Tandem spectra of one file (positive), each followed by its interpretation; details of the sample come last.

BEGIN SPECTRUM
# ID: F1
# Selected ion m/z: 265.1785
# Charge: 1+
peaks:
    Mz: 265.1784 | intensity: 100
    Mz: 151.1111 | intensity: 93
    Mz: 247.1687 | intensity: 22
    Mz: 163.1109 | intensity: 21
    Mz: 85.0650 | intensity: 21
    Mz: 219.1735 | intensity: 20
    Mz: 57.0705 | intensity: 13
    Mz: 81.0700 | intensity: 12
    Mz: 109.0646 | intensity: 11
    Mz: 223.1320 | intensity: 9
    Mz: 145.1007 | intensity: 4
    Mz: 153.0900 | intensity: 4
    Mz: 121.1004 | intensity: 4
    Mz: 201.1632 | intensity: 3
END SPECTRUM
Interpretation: Ion formula C16H25O3+; adduct and structure open. Confidence 1.00. Eluted at 1287 s.
Annotated peaks: 265.1784 C16H25O3+ precursor; 247.1687 C16H23O2+; 223.1320 C13H19O3+; 219.1735 C15H23O+; 163.1109 C11H15O+; 153.0900 C9H13O2+; 151.1111 C10H15O+; 145.1007 C11H13+; 121.1004 C9H13+; 109.0646 C7H9O+; 85.0650 C5H9O+; 81.0700 C6H9+; 57.0705 C4H9+

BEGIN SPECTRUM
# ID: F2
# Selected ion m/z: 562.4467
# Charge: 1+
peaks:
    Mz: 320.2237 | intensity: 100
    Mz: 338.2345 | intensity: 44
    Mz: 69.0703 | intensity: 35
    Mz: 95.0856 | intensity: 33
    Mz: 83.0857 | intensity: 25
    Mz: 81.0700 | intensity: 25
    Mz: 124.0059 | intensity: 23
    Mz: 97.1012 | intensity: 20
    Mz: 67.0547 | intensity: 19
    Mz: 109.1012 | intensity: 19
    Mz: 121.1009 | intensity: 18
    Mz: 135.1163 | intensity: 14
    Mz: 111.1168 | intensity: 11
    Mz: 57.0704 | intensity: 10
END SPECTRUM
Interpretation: C31H64NO5S+; most likely C31H63NO5S as [M+H]+. No structure assigned. Likely class: Fatty Acyls. Confidence 0.97. Eluted at 1291 s.
Annotated peaks: 338.2345 C16H36NO4S+; 320.2237 C16H34NO3S+; 135.1163 C10H15+; 124.0059 C2H6NO3S+; 121.1009 C9H13+; 111.1168 C8H15+; 109.1012 C8H13+; 97.1012 C7H13+; 95.0856 C7H11+; 83.0857 C6H11+; 81.0700 C6H9+; 69.0703 C5H9+; 67.0547 C5H7+; 57.0704 C4H9+
Possible structures for C31H63NO5S [M+H]+ (probability): 3-hydroxy-2-(pentadecanoylamino)hexadecane-1-sulfonic acid, CCCCCCCCCCCCCCC(=O)NC(CS(=O)(=O)O)C(O)CCCCCCCCCCCCC (0.30); not listed (0.70)

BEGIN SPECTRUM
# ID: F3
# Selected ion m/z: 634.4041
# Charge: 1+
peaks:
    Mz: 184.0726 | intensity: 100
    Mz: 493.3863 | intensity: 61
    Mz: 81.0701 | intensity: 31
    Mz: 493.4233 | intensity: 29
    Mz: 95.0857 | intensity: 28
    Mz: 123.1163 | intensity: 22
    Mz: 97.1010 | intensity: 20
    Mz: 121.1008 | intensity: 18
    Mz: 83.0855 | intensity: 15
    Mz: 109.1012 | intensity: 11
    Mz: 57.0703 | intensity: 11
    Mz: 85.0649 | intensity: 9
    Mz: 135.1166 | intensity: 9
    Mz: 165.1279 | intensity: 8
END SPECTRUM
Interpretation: Ion formula C32H61NO9P+; adduct and structure open. Likely class: Glycerophospholipids. Confidence 0.96. Eluted at 1291 s.
Annotated peaks: 493.4233 C31H57O4+; 493.3863 C30H53O5+; 184.0726 C5H15NO4P+; 165.1279 C11H17O+; 135.1166 C10H15+; 123.1163 C9H15+; 121.1008 C9H13+; 109.1012 C8H13+; 97.1010 C7H13+; 95.0857 C7H11+; 85.0649 C5H9O+; 83.0855 C6H11+; 81.0701 C6H9+; 57.0703 C4H9+

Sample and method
Organism: Pseudoalteromonas denitrificans
Instrument: Q Exactive Plus
Preparation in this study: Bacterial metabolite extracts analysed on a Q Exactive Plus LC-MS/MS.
Setting: Wadden Sea isolate
Material: bacterial metabolite extract
Study: microbeMASST submission MPI Bremen
